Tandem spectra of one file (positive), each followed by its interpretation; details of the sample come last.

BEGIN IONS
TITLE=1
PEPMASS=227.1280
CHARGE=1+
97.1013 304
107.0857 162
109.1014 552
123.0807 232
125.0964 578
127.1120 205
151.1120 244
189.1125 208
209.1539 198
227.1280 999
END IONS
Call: Assigned ions: 125.0964 C8H13O+, 109.1014 C8H13+. Ion formula C12H19O4+; adduct and structure open. Estimated probability 1.00. tR 2.9 min.

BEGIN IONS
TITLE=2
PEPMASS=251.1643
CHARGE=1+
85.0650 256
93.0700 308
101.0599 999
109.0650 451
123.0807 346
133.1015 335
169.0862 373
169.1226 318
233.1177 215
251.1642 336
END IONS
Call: C15H23O3+; most likely C15H22O3 as [M+H]+. No structure assigned. Estimated probability 0.95. tR 2.9 min.

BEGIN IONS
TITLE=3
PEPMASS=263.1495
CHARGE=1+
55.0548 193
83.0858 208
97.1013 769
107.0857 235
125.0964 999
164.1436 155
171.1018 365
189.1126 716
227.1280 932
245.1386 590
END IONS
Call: Main product ions: 227.1280 C12H19O4+, 125.0964 C8H13O+, 97.1013 C7H13+. Tentative: MG 9:1;O2 (C12H22O6, [M+H]+). tR 3.0 min.

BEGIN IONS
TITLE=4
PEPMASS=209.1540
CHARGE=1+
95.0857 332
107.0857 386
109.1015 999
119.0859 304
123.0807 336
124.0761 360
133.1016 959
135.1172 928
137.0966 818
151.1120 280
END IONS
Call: Assigned ions: 137.0966 C9H13O+, 135.1172 C10H15+, 133.1016 C10H13+, 109.1015 C8H13+. Ion formula C13H21O2+; adduct and structure open. Estimated probability 1.00. tR 3.0 min.

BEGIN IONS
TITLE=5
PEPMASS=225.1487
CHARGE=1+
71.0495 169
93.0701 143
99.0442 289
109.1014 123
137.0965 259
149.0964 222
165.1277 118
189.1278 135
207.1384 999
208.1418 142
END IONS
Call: Peaks explained: 207.1384 C13H19O2+, 149.0964 C10H13O+, 137.0965 C9H13O+, 99.0442 C5H7O2+, 93.0701 C7H9+, 71.0495 C4H7O+. Ion formula C13H21O3+; adduct and structure open. Estimated probability 1.00. tR 3.0 min.

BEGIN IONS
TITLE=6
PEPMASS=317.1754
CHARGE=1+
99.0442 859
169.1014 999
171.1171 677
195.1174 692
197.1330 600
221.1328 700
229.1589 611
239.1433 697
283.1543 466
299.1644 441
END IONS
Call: Ion formula C19H25O4+; adduct and structure open. Estimated probability 1.00. tR 3.0 min.

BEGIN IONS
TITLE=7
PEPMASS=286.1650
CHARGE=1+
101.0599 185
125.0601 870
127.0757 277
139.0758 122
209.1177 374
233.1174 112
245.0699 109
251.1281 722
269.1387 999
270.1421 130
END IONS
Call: Fragment formulas: 269.1387 C14H21O5+, 125.0601 C7H9O2+. Ion formula C14H24NO5+; adduct and structure open. Estimated probability 1.00. tR 3.1 min.

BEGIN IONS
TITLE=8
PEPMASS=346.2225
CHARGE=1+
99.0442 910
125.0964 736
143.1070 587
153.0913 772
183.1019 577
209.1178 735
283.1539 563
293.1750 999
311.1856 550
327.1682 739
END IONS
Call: C17H32NO6+; most likely C17H28O6 as [M+NH4]+. No structure assigned. Estimated probability 0.95. tR 3.1 min.

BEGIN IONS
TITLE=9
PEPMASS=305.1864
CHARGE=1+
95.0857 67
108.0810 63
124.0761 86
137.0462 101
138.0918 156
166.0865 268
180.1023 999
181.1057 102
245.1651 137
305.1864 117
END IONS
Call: Peaks explained: 180.1023 C10H14NO2+, 166.0865 C9H12NO2+. Ion formula C17H25N2O3+; adduct and structure open. Estimated probability 0.98. tR 3.1 min.

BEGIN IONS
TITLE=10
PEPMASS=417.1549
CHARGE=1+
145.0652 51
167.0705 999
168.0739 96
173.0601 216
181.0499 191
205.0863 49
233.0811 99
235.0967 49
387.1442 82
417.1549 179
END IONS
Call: Ion formula C22H25O8+; adduct and structure open. Estimated probability 0.99. tR 3.1 min.
Chance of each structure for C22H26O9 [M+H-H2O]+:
Ciwujiatone, COc1cc(C(=O)C2COC(c3cc(OC)c(O)c(OC)c3)C2CO)cc(OC)c1O: 34%
none of these: 66%

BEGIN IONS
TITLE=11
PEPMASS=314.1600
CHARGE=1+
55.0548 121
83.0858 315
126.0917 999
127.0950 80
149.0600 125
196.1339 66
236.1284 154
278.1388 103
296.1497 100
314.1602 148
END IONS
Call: Ion formula C15H24NO6+; adduct and structure open. Estimated probability 0.97. tR 3.1 min.

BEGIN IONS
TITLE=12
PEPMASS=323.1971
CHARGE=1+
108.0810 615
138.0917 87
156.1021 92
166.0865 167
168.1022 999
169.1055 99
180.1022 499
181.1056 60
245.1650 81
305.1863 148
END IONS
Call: Peaks explained: 168.1022 C9H14NO2+, 108.0810 C7H10N+. Ion formula probably C17H27N2O4+. Estimated probability 0.64. tR 3.1 min.

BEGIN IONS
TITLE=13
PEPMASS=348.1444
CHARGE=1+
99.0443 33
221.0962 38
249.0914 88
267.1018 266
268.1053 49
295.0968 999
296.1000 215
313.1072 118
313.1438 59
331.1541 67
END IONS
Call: Fragments: 313.1072 C18H17O5+, 295.0968 C18H15O4+, 267.1018 C17H15O3+, 249.0914 C17H13O2+. C18H22NO6+; most likely C18H18O6 as [M+NH4]+. No structure assigned. Estimated probability 0.96. tR 3.2 min.
Chance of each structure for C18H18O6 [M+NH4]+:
O=C(O)CCc1ccc(O)c(-c2cc(CCC(=O)O)ccc2O)c1: 21%
2,2-bis(3-hydroxyphenyl)hexanedioic acid, O=C(O)CCCC(C(=O)O)(c1cccc(O)c1)c1cccc(O)c1: 5%
none of these: 74%

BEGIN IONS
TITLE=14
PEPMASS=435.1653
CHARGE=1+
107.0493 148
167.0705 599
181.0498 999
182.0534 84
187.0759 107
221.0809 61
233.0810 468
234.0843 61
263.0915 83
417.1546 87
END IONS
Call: Peaks explained: 181.0498 C9H9O4+, 167.0705 C9H11O3+. C22H27O9+; most likely C22H26O9 as [M+H]+. No structure assigned. Estimated probability 0.97. tR 3.2 min.
Chance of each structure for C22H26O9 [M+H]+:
Ciwujiatone, COc1cc(C(=O)C2COC(c3cc(OC)c(O)c(OC)c3)C2CO)cc(OC)c1O: 45%
COc1cc(C2OCC3C2COC3(O)c2cc(OC)c(O)c(OC)c2)cc(OC)c1O (in silico): 3%
none of these: 52%

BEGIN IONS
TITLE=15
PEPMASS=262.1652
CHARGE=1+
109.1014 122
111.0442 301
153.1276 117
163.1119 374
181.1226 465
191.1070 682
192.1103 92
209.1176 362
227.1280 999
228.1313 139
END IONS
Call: Peaks explained: 227.1280 C12H19O4+, 191.1070 C12H15O2+, 181.1226 C11H17O2+, 163.1119 C11H15O+. C12H24NO5+; most likely C12H20O5 as [M+NH4]+. No structure assigned. Estimated probability 0.99. tR 3.3 min.
Chance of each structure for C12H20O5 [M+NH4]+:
4-Oxododecanedioic acid, O=C(O)CCCCCCCC(=O)CCC(=O)O: 30%
6-Oxododecanedioic acid, O=C(O)CCCCCC(=O)CCCCC(=O)O: 4%
none of these: 66%

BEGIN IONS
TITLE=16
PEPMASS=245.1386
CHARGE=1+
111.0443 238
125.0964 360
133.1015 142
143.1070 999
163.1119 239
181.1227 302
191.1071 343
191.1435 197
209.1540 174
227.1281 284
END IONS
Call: Main product ions: 191.1071 C12H15O2+, 181.1227 C11H17O2+, 143.1070 C8H15O2+, 125.0964 C8H13O+. C12H21O5+; most likely C12H20O5 as [M+H]+. No structure assigned. Estimated probability 0.97. tR 3.3 min.

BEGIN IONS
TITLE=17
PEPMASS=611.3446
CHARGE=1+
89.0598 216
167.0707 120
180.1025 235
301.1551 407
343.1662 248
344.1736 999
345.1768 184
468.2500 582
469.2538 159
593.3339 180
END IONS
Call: Assigned ions: 593.3339 C33H45N4O6+, 468.2500 C26H34N3O5+, 343.1662 C19H23N2O4+, 301.1551 C17H21N2O3+, 180.1025 C10H14NO2+, 167.0707 C9H11O3+. C33H47N4O7+; most likely C33H46N4O7 as [M+H]+. No structure assigned. Class: Tetrapyrroles and derivatives. Estimated probability 0.94. tR 3.3 min.

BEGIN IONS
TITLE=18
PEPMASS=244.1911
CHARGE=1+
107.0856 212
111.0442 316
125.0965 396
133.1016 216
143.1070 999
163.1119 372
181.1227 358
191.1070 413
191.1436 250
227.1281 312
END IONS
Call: Fragment formulas: 163.1119 C11H15O+, 143.1070 C8H15O2+, 125.0965 C8H13O+. C13H26NO3+; most likely C13H22O3 as [M+NH4]+. No structure assigned. Estimated probability 0.95. tR 3.3 min.

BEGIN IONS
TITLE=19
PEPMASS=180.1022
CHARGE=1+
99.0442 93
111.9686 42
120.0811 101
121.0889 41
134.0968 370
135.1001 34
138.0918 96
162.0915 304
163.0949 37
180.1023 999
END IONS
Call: Peaks explained: 162.0915 C10H12NO+, 138.0918 C8H12NO+, 134.0968 C9H12N+, 120.0811 C8H10N+, 99.0442 C5H7O2+. Ion formula C10H14NO2+; adduct and structure open. May be an in-source fragment. Estimated probability 1.00. tR 3.3 min.

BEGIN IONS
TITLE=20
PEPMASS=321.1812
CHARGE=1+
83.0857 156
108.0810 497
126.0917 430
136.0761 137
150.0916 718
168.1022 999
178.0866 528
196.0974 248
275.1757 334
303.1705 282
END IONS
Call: Assigned ions: 168.1022 C9H14NO2+, 150.0916 C9H12NO+. C17H25N2O4+; most likely C17H24N2O4 as [M+H]+. No structure assigned. Estimated probability 0.92. tR 3.3 min.

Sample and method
Species: Homo sapiens
MS platform: Q Exactive
Study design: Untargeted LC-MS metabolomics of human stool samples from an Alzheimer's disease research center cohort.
Material: stool
Dataset: U19 Stanford ADRC Samples
Tags: metabolomics, stool samples
MassIVE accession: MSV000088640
